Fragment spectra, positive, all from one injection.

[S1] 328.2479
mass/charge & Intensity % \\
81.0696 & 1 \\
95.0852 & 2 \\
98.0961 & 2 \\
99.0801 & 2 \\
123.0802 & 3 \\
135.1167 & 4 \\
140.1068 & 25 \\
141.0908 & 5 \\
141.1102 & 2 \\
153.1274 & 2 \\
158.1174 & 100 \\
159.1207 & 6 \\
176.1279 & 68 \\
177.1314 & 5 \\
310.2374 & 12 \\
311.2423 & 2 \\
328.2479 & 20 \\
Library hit: O=C1CCCCCCCC(C)OC(=O)CC(O)C(CC(C)C)N1; C18H33NO4; [M+H]+. Stereochemistry is not determined. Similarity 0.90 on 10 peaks. tR 7.9 min.
Peak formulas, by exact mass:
- 123.0802 = C8H11O+
- 135.1167 = C10H15+
- 140.1068 = C8H14NO+
- 158.1174 = C8H16NO2+
- 176.1279 = C8H18NO3+
- 310.2374 = C18H32NO3+ loss of H2O
- 328.2479 = C18H34NO4+ (precursor)

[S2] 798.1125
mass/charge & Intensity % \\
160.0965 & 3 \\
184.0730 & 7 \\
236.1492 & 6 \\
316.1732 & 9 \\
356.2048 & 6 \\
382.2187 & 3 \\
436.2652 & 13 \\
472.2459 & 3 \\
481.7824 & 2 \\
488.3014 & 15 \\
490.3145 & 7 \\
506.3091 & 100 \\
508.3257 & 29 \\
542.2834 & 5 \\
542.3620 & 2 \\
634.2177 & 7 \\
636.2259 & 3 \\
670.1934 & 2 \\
Unassigned. tR 8.1 min.

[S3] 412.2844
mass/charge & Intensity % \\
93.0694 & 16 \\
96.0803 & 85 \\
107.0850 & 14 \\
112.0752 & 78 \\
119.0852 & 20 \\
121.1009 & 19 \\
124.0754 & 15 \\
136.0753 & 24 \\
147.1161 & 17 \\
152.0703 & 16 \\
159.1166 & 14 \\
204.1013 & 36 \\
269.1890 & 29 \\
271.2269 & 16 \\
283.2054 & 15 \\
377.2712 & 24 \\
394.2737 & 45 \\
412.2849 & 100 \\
The ion is C26H38NO3+. Confidence 0.99. tR 8.2 min.
Peak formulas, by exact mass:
- 93.0694 = C7H9+
- 96.0803 = C6H10N+
- 107.0850 = C8H11+
- 112.0752 = C6H10NO+
- 119.0852 = C9H11+
- 121.1009 = C9H13+
- 124.0754 = C7H10NO+
- 136.0753 = C8H10NO+
- 147.1161 = C11H15+
- 152.0703 = C8H10NO2+
- 159.1166 = C12H15+
- 204.1013 = C12H14NO2+
- 269.1890 = C19H25O+
- 283.2054 = C20H27O+
- 394.2737 = C26H36NO2+ loss of H2O
- 412.2849 = C26H38NO3+ (precursor)

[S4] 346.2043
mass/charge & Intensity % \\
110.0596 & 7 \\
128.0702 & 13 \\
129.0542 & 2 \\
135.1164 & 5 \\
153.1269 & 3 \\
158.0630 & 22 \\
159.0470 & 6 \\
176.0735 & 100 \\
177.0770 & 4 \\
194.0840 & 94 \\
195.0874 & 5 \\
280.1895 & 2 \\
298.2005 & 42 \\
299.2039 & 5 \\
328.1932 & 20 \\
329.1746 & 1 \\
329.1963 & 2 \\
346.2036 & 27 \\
Ion formula probably C17H32NO4S+. Confidence 0.87. tR 7.1 min.
Peak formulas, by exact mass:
- 110.0596 = C6H8NO+
- 128.0702 = C6H10NO2+
- 135.1164 = C10H15+
- 158.0630 = C7H12NOS+
- 159.0470 = C7H11O2S+
- 176.0735 = C7H14NO2S+
- 194.0840 = C7H16NO3S+
- 298.2005 = C16H28NO4+ loss of CH4S
- 328.1932 = C17H30NO3S+ loss of H2O
- 346.2036 = C17H32NO4S+ (precursor)

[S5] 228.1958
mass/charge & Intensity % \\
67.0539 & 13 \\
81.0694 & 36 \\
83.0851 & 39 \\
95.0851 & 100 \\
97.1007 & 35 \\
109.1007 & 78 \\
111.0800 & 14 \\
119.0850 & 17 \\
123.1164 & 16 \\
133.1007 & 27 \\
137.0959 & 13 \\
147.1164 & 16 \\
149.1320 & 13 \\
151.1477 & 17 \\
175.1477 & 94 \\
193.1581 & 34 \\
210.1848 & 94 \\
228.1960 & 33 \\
The ion is C13H26NO2+. Confidence 1.00. tR 7.2 min.
Peak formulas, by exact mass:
- 67.0539 = C5H7+
- 81.0694 = C6H9+
- 83.0851 = C6H11+
- 95.0851 = C7H11+
- 97.1007 = C7H13+
- 109.1007 = C8H13+
- 111.0800 = C7H11O+
- 119.0850 = C9H11+
- 123.1164 = C9H15+
- 133.1007 = C10H13+ loss of C3H13NO2
- 147.1164 = C11H15+ loss of C2H11NO2
- 149.1320 = C11H17+ loss of C2H9NO2
- 151.1477 = C11H19+ loss of C2H7NO2
- 175.1477 = C13H19+ loss of 2 H2O + NH3
- 193.1581 = C13H21O+ loss of H2O + NH3
- 210.1848 = C13H24NO+ loss of H2O
- 228.1960 = C13H26NO2+ (precursor)

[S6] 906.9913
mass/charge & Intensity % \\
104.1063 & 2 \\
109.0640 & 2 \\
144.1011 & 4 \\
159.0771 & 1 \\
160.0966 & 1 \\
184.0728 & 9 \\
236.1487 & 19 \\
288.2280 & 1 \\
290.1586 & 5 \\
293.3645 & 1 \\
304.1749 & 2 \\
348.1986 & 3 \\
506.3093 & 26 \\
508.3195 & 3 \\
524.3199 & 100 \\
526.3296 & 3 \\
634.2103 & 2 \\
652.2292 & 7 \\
No confident match or formula. tR 8.2 min.

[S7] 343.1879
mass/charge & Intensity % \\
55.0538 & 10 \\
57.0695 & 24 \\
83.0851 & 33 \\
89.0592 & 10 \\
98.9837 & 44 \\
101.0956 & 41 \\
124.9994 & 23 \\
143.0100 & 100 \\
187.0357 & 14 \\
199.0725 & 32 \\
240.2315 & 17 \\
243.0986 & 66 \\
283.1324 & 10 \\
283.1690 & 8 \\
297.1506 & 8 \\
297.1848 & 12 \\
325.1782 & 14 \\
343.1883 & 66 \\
Likely formula C14H31O7P ([M+H]+, ion C14H32O7P+). Confidence 0.93. tR 7.3 min.
Peak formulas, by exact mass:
- 55.0538 = C4H7+
- 57.0695 = C4H9+
- 83.0851 = C6H11+
- 89.0592 = C4H9O2+
- 98.9837 = H4O4P+
- 101.0956 = C6H13O+
- 124.9994 = C2H6O4P+
- 143.0100 = C2H8O5P+
- 187.0357 = C4H12O6P+
- 199.0725 = C6H16O5P+
- 243.0986 = C8H20O6P+
- 343.1883 = C14H32O7P+ (precursor)
Possible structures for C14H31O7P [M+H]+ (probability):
- bis(2-butoxyethyl) 2-hydroxyethyl phosphate, CCCCOCCOP(=O)(OCCO)OCCOCCCC (0.30)
- CCCCOCCOCCOP(=O)(O)OCCOCCCC (in silico) (0.11)
- other (0.59)

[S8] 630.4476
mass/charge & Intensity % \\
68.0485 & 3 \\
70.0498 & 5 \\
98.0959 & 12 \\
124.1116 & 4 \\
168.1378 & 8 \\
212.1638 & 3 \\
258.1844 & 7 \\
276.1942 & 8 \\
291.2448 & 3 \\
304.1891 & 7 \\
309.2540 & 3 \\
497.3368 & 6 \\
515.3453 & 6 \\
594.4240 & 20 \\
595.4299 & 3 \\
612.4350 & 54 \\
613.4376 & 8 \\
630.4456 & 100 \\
The ion is C36H60N3O6+. Confidence 0.93. tR 7.5 min.
Peak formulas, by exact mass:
- 68.0485 = C4H6N+
- 98.0959 = C6H12N+
- 124.1116 = C8H14N+
- 168.1378 = C10H18NO+
- 212.1638 = C12H22NO2+
- 258.1844 = C17H24NO+
- 276.1942 = C17H26NO2+
- 304.1891 = C18H26NO3+
- 497.3368 = C30H45N2O4+
- 515.3453 = C30H47N2O5+
- 594.4240 = C36H56N3O4+ loss of 2 H2O
- 612.4350 = C36H58N3O5+ loss of H2O
- 630.4456 = C36H60N3O6+ (precursor)

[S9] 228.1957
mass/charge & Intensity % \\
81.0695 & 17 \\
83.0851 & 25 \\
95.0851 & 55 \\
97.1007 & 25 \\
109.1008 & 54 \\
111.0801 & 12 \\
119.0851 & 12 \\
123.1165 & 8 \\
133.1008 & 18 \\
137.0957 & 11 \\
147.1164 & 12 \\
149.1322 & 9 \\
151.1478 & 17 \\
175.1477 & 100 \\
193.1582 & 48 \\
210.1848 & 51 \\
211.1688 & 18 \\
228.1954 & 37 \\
The ion is C13H26NO2+. Confidence 1.00. tR 8.2 min.
Peak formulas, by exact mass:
- 81.0695 = C6H9+
- 83.0851 = C6H11+
- 95.0851 = C7H11+
- 97.1007 = C7H13+
- 109.1008 = C8H13+
- 111.0801 = C7H11O+
- 119.0851 = C9H11+
- 123.1165 = C9H15+
- 133.1008 = C10H13+ loss of C3H13NO2
- 147.1164 = C11H15+ loss of C2H11NO2
- 149.1322 = C11H17+ loss of C2H9NO2
- 151.1478 = C11H19+ loss of C2H7NO2
- 175.1477 = C13H19+ loss of 2 H2O + NH3
- 193.1582 = C13H21O+ loss of H2O + NH3
- 210.1848 = C13H24NO+ loss of H2O
- 211.1688 = C13H23O2+ loss of NH3
- 228.1954 = C13H26NO2+ (precursor)

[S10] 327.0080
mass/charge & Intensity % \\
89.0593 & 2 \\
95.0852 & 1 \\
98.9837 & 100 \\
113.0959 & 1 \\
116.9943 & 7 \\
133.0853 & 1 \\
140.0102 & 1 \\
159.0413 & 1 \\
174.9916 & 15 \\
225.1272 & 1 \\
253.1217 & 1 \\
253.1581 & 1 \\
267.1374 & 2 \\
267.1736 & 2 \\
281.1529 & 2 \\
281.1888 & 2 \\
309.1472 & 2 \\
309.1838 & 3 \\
The ion is C9H19Cl3O4P+. Class: Organic phosphoric acids and derivatives. Confidence 0.98. tR 8.2 min.
Possible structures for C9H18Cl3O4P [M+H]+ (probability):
- Tris(1-chloro-2-propyl)phosphate, CC(CCl)OP(=O)(OC(C)CCl)OC(C)CCl (0.28)
- bis(1-chloropropan-2-yl) 2-chloropropyl phosphate, CC(Cl)COP(=O)(OC(C)CCl)OC(C)CCl (0.05)
- Tris(2-chloropropyl) phosphate, CC(Cl)COP(=O)(OCC(C)Cl)OCC(C)Cl (0.04)
- other (0.63)

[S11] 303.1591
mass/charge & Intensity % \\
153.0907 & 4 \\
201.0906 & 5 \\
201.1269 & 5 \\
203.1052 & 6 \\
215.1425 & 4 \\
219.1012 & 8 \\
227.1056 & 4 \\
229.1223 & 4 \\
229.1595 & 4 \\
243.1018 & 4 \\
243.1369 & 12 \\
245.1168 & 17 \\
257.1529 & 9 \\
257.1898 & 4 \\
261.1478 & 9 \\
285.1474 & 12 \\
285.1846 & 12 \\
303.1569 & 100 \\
The ion is C18H23O4+. Confidence 1.00. tR 7.7 min.
Peak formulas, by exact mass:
- 153.0907 = C9H13O2+
- 201.0906 = C13H13O2+
- 201.1269 = C14H17O+
- 203.1052 = C13H15O2+
- 215.1425 = C15H19O+ loss of C3H4O3
- 219.1012 = C13H15O3+ loss of C5H8O
- 227.1056 = C15H15O2+ loss of C3H8O2
- 229.1223 = C15H17O2+ loss of C3H6O2
- 243.1369 = C16H19O2+ loss of C2H4O2
- 245.1168 = C15H17O3+ loss of C3H6O
- 257.1529 = C17H21O2+ loss of CH2O2
- 261.1478 = C16H21O3+ loss of C2H2O
- 285.1474 = C18H21O3+ loss of H2O
- 303.1569 = C18H23O4+ (precursor)

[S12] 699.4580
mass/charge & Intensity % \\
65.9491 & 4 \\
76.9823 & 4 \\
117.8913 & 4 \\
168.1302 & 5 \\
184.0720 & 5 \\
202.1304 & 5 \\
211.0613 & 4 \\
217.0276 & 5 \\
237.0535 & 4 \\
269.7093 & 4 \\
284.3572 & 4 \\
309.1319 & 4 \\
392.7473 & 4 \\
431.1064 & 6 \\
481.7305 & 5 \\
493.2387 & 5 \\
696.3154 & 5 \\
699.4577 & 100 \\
No confident match or formula. tR 7.5 min.

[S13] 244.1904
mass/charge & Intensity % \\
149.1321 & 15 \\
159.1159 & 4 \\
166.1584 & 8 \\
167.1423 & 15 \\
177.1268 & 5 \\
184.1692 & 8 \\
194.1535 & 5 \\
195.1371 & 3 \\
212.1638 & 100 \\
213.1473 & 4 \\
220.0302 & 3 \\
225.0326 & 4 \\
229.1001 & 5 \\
Likely formula C13H25NO3 ([M+H]+, ion C13H26NO3+). Confidence 0.87. tR 7.2 min.
Peak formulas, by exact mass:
- 149.1321 = C11H17+ loss of C2H9NO3
- 159.1159 = C12H15+ loss of CH11NO3
- 166.1584 = C11H20N+ loss of C2H6O3
- 167.1423 = C11H19O+ loss of C2H7NO2
- 177.1268 = C12H17O+ loss of CH9NO2
- 184.1692 = C11H22NO+ loss of C2H4O2
- 194.1535 = C12H20NO+ loss of CH6O2
- 212.1638 = C12H22NO2+ loss of CH4O
- 213.1473 = C12H21O3+ loss of CH5N

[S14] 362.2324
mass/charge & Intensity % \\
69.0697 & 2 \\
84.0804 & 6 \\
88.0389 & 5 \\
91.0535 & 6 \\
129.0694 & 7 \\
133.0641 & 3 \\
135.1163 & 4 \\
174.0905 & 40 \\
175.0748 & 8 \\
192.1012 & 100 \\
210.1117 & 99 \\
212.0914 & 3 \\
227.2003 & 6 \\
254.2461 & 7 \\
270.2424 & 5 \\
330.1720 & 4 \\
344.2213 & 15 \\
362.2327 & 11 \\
Likely formula C21H31NO4 ([M+H]+, ion C21H32NO4+). Confidence 0.71. tR 8.1 min.
Peak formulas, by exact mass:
- 84.0804 = C5H10N+
- 88.0389 = C3H6NO2+
- 91.0535 = C7H7+
- 129.0694 = C10H9+
- 135.1163 = C10H15+
- 174.0905 = C11H12NO+
- 175.0748 = C11H11O2+
- 192.1012 = C11H14NO2+
- 210.1117 = C11H16NO3+
- 227.2003 = C14H27O2+
- 344.2213 = C21H30NO3+ loss of H2O
- 362.2327 = C21H32NO4+ (precursor)

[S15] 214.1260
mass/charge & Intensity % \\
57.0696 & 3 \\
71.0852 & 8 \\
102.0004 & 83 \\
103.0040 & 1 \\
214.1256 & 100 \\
[M+H]+ of C11H19NOS: Octhilinone, CCCCCCCCn1sccc1=O. Confidence 0.97. tR 8.3 min.
Peak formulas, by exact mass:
- 71.0852 = C5H11+ (*CCCCC)
- 102.0004 = C3H4NOS+
- 214.1256 = C11H20NOS+ (precursor)
Possible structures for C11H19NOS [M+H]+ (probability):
- Octhilinone, CCCCCCCCn1sccc1=O (0.97)
- other (0.03)

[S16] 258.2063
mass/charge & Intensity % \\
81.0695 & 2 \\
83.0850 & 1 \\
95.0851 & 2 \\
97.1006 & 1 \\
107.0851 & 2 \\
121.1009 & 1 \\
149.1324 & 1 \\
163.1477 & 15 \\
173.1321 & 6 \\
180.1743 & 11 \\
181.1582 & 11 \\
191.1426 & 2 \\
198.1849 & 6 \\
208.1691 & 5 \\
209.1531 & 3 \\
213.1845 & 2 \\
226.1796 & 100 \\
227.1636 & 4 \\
Likely formula C14H27NO3 ([M+H]+, ion C14H28NO3+). Confidence 0.98. tR 8.0 min.
Peak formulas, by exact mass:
- 163.1477 = C12H19+ loss of C2H9NO3
- 173.1321 = C13H17+ loss of CH11NO3
- 180.1743 = C12H22N+ loss of C2H6O3
- 181.1582 = C12H21O+ loss of C2H7NO2
- 198.1849 = C12H24NO+ loss of C2H4O2
- 208.1691 = C13H22NO+ loss of CH6O2
- 226.1796 = C13H24NO2+ loss of CH4O
Possible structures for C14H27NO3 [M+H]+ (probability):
- COC(=O)CCCCCCCCCCCC(N)=O (in silico) (0.09)
- 14-amino-14-oxotetradecanoic acid, NC(=O)CCCCCCCCCCCCC(=O)O (in silico) (0.03)
- other (0.88)

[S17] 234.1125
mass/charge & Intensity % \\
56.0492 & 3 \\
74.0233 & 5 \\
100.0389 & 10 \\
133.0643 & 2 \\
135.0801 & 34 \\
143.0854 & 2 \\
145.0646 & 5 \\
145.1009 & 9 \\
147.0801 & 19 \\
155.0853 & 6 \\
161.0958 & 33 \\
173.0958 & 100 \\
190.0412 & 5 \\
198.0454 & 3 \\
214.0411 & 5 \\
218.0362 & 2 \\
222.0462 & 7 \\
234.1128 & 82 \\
Likely formula C13H15NO3 ([M+H]+, ion C13H16NO3+). Confidence 0.87. tR 7.0 min.
Peak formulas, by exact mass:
- 74.0233 = C2H4NO2+
- 100.0389 = C4H6NO2+
- 135.0801 = C9H11O+ loss of C4H5NO2
- 145.0646 = C10H9O+ loss of C3H7NO2
- 145.1009 = C11H13+ loss of C2H3NO3
- 147.0801 = C10H11O+ loss of C3H5NO2
- 155.0853 = C12H11+ loss of CH5NO3
- 161.0958 = C11H13O+ loss of C2H3NO2
- 173.0958 = C12H13O+ loss of CH3NO2
- 234.1128 = C13H16NO3+ (precursor)

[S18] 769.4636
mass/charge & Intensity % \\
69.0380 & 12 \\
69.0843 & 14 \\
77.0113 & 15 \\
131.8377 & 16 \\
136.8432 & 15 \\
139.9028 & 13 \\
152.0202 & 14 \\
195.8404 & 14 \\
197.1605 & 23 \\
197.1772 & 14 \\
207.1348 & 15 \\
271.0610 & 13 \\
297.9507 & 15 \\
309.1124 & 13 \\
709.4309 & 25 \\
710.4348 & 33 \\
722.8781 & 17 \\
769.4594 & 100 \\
Unknown. tR 7.6 min.

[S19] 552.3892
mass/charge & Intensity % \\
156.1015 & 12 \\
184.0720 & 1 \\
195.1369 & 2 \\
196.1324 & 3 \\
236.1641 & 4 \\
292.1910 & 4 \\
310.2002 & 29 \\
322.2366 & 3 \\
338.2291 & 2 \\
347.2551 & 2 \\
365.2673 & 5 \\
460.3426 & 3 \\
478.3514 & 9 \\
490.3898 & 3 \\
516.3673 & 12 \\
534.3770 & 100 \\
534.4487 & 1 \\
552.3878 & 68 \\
Ion formula probably C31H54NO7+. Confidence 0.75. tR 7.8 min.
Peak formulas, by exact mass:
- 156.1015 = C8H14NO2+
- 236.1641 = C14H22NO2+
- 310.2002 = C17H28NO4+
- 365.2673 = C22H37O4+
- 478.3514 = C28H48NO5+ loss of C3H6O2
- 516.3673 = C31H50NO5+ loss of 2 H2O
- 534.3770 = C31H52NO6+ loss of H2O
- 552.3878 = C31H54NO7+ (precursor)

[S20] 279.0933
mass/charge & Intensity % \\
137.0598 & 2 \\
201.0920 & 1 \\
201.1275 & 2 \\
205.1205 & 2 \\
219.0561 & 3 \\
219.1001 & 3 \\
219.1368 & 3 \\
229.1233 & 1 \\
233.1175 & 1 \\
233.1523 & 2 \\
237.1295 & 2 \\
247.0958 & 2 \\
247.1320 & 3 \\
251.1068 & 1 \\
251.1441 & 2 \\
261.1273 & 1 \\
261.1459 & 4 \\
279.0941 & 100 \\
Not annotated. tR 7.4 min.

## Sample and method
Source given for the study: environmental samples
MS platform: LTQ Orbitrap Elite
Material: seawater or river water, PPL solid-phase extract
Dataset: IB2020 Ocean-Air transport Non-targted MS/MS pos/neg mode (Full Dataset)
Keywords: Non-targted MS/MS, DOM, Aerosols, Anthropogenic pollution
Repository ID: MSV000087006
